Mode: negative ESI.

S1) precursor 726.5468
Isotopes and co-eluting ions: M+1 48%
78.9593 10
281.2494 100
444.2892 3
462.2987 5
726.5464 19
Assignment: [M-H]- of PE O-36:3, C41H78NO7P. Observed at 16.7 min. Collision energy 40.
Peak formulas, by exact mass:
  78.9593 O3P-
  281.2494 C18H33O2-
  726.5464 precursor

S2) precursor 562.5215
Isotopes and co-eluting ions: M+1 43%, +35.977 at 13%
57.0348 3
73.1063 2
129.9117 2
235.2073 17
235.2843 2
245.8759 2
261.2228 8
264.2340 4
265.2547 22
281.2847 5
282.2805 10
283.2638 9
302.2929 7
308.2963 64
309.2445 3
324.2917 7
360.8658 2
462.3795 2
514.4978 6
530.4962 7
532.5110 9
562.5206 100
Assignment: Composition C36H68NO3-; not identified further. Observed at 16.4 min. Collision energy 40.
Peak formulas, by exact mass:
  57.0348 C3H5O-
  235.2073 C16H27O-
  261.2228 C18H29O-
  264.2340 C17H30NO-
  265.2547 C18H33O-
  282.2805 C18H36NO-
  308.2963 C20H38NO-
  309.2445 C19H33O3-
  324.2917 C20H38NO2-
  530.4962 C35H64NO2- (CH4O lost)
  532.5110 C35H66NO2- (CH2O lost)
  562.5206 precursor

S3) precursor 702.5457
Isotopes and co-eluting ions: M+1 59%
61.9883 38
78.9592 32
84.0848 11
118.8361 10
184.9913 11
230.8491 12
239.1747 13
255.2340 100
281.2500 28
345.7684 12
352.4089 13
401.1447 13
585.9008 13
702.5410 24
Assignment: Composition C39H77NO7P-; not identified further. Class: Glycerophospholipids. Observed at 16.5 min. Collision energy 40.
Peak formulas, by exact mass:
  78.9592 O3P-
  255.2340 C16H31O2-
  281.2500 C18H33O2-
  702.5410 precursor

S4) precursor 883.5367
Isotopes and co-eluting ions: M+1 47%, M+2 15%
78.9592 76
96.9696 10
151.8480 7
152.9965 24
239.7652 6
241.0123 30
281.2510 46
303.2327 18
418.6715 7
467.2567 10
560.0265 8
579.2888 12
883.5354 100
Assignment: Head-group and chain ions give phosphatidylinositol: PI 18:1_20:4, C47H81O13P, [M-H]-. Chain lengths come from the fragments; sn-positions and double-bond positions are open. Observed at 16.3 min. Collision energy 40.
Peak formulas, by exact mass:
  78.9592 O3P-
  96.9696 H2O4P-
  152.9965 C3H6O5P-
  241.0123 C6H10O8P-
  467.2567 C25H40O6P-
  883.5354 precursor

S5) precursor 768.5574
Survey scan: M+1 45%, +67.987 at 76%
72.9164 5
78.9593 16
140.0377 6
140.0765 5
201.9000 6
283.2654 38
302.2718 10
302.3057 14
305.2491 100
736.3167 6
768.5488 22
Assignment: Likely formula C43H80NO8P ([M-H]-, ion C43H79NO8P-). Class: Glycerophospholipids. Observed at 16.5 min. Collision energy 40.
Peak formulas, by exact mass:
  78.9593 O3P-
  283.2654 C18H35O2-
  302.2718 C17H36NO3-
  305.2491 C20H33O2-
  768.5488 precursor

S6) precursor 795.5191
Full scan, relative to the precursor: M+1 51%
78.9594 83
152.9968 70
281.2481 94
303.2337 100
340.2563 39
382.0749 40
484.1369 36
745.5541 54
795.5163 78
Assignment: [M-H]- of PG 18:1_20:4, C44H77O10P (rule-based lipid annotation). Observed at 16.5 min. Collision energy 40.
Peak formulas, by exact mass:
  78.9594 O3P-
  152.9968 C3H6O5P-
  303.2337 C20H31O2-
  795.5163 precursor

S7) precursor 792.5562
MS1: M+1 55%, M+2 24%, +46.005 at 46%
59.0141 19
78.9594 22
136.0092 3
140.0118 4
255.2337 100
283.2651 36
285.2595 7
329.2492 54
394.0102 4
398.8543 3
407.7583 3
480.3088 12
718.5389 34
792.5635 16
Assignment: [M-H]- of PE 18:0_22:5, C45H80NO8P (rule-based lipid annotation). Chain lengths come from the fragments; sn-positions and double-bond positions are open. Observed at 16.5 min. Collision energy 40.
Peak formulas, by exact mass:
  59.0141 C2H3O2-
  78.9594 O3P-
  255.2337 C16H31O2-
  283.2651 C18H35O2-
  285.2595 C21H33-
  329.2492 C22H33O2-
  792.5635 precursor

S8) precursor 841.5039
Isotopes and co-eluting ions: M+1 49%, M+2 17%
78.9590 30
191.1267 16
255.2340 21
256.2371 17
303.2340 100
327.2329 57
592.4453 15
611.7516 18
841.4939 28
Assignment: Likely formula C48H75O10P ([M-H]-, ion C48H74O10P-). Class: Glycerophospholipids. Observed at 16.6 min. Collision energy 40.
Peak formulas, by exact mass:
  78.9590 O3P-
  255.2340 C16H31O2-
  303.2340 C20H31O2-
  327.2329 C22H31O2-

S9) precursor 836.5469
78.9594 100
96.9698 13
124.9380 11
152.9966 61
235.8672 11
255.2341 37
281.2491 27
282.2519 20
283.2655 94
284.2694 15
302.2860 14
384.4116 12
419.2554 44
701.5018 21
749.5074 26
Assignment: Composition C46H79NO10P-; not identified further. Class: Glycerophospholipids. Observed at 16.2 min. Collision energy 40.
Peak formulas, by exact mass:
  78.9594 O3P-
  96.9698 H2O4P-
  152.9966 C3H6O5P-
  255.2341 C16H31O2-
  281.2491 C18H33O2-
  283.2655 C18H35O2-
  302.2860 C21H36N-

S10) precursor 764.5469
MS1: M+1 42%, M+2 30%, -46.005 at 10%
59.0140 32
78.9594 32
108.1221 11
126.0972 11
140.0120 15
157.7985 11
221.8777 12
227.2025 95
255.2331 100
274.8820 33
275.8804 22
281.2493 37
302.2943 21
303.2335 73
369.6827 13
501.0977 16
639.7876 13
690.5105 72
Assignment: [M+CH3COO]- of PC 14:0_16:0, C38H76NO8P (rule-based lipid annotation). Observed at 16.5 min. Collision energy 40.
Peak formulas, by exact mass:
  59.0140 C2H3O2-
  78.9594 O3P-
  140.0120 C2H7NO4P-
  227.2025 C14H27O2-
  255.2331 C16H31O2-
  281.2493 C18H33O2-
  303.2335 C20H31O2-
  690.5105 C37H73NO8P- (C3H6O2 lost)

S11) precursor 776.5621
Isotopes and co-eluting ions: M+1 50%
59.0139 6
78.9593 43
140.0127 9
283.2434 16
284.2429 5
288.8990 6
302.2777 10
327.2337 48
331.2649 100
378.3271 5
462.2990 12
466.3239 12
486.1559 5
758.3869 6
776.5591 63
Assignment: Likely formula C45H80NO7P ([M-H]-, ion C45H79NO7P-). Class: Glycerophospholipids. Observed at 16.4 min. Collision energy 40.
Peak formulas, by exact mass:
  59.0139 C2H3O2-
  78.9593 O3P-
  140.0127 C2H7NO4P-
  283.2434 C21H31-
  327.2337 C22H31O2-
  331.2649 C22H35O2-
  462.2990 C23H45NO6P-
  466.3239 C27H47O4P-•
  776.5591 precursor

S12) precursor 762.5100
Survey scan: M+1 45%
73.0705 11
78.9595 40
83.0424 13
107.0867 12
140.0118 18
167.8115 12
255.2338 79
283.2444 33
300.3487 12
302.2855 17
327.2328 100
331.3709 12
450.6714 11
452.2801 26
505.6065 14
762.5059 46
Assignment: Level 3: PE 16:0_22:6 | C43H74NO8P | [M-H]-. Chain lengths come from the fragments; sn-positions and double-bond positions are open. Observed at 16.3 min. Collision energy 40.
Peak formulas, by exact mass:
  78.9595 O3P-
  107.0867 C8H11-
  140.0118 C2H7NO4P-
  255.2338 C16H31O2-
  283.2444 C21H31-
  302.2855 C21H36N-
  452.2801 C21H43NO7P-
  762.5059 precursor

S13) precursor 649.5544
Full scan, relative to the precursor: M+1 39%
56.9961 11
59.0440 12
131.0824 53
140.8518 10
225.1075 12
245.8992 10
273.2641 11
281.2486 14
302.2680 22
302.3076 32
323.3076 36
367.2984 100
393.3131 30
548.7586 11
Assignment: Likely formula C39H74N2O5 ([M-H]-, ion C39H73N2O5-). Class: Carboxylic acids and derivatives. Observed at 16.5 min. Collision energy 40.
Possible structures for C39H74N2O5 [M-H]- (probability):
  CCCCCCCCC=CCCCCCCCC(=O)OC(CCCCCCCC)CCCCCCC(=O)NC(CCCN)C(=O)O, p=30%
  CCCCCCCCC=CCCCCCCCC(=O)OC(CCCCCCCCCCCCC)CC(=O)NC(CCCN)C(=O)O (in silico), p=6%
  not listed, p=64%
Peak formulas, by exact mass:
  131.0824 C5H11N2O2-
  281.2486 C18H33O2-
  302.3076 C18H40NO2-
  323.3076 C20H39N2O-
  367.2984 C21H39N2O3-
  393.3131 C23H41N2O3-

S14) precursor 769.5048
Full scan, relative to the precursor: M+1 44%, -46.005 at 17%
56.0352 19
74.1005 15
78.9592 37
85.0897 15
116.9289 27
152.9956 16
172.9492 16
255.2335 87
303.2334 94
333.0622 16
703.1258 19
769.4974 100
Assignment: Fragments are those of a phosphatidylglycerol (or its isomer BMP). Mass fits PG 16:0_20:4, C42H75O10P, as [M-H]-. Observed at 16.3 min. Collision energy 40.
Peak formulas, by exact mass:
  78.9592 O3P-
  152.9956 C3H6O5P-
  172.9492 CH2O8P-
  255.2335 C16H31O2-
  303.2334 C20H31O2-
  769.4974 precursor

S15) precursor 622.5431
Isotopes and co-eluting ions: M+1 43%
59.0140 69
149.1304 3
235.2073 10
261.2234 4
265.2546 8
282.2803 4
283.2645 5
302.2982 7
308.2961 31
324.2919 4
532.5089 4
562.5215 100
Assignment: Composition C38H72NO5-; not identified further. Observed at 16.4 min. Collision energy 40.
Peak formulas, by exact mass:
  59.0140 C2H3O2-
  235.2073 C16H27O-
  261.2234 C18H29O-
  265.2546 C18H33O-
  282.2803 C18H36NO-
  283.2645 C18H35O2-
  308.2961 C20H38NO-
  324.2919 C20H38NO2-
  562.5215 C36H68NO3- (C2H4O2 lost)

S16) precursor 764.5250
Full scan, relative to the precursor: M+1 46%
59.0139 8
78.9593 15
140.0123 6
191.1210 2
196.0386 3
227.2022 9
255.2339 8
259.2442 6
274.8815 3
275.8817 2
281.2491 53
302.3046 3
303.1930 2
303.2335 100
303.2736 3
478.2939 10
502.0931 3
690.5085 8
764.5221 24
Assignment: Fragments are those of a phosphatidylethanolamine. Mass fits PE 18:1_20:4, C43H76NO8P, as [M-H]-. Chain lengths come from the fragments; sn-positions and double-bond positions are open. Observed at 16.6 min. Collision energy 40.
Peak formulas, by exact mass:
  59.0139 C2H3O2-
  78.9593 O3P-
  140.0123 C2H7NO4P-
  227.2022 C14H27O2-
  255.2339 C16H31O2-
  259.2442 C19H31-
  281.2491 C18H33O2-
  303.2335 C20H31O2-
  478.2939 C23H45NO7P-
  764.5221 precursor

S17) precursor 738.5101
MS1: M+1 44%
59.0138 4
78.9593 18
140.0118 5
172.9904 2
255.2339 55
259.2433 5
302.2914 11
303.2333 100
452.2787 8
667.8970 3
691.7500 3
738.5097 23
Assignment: Lipid: PE 16:0_20:4 (C41H74NO8P, [M-H]-). Observed at 16.4 min. Collision energy 40.
Peak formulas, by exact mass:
  78.9593 O3P-
  140.0118 C2H7NO4P-
  255.2339 C16H31O2-
  259.2433 C19H31-
  303.2333 C20H31O2-
  452.2787 C21H43NO7P-
  738.5097 precursor

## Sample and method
Organism or sample type: Mus musculus
MS platform: Thermo Q Exactive HF hybrid Orbitrap
Sample: material: anterior cingulate cortex; strain: FVB129 (wild-type control for FMR1); genotype: wild type; treatment: WT; chromatography: Reversed phase; Thermo Hypersil GOLD aQ (100 x 2.1mm,1.9um); sample source: Anterior Cingulate Cortex
Data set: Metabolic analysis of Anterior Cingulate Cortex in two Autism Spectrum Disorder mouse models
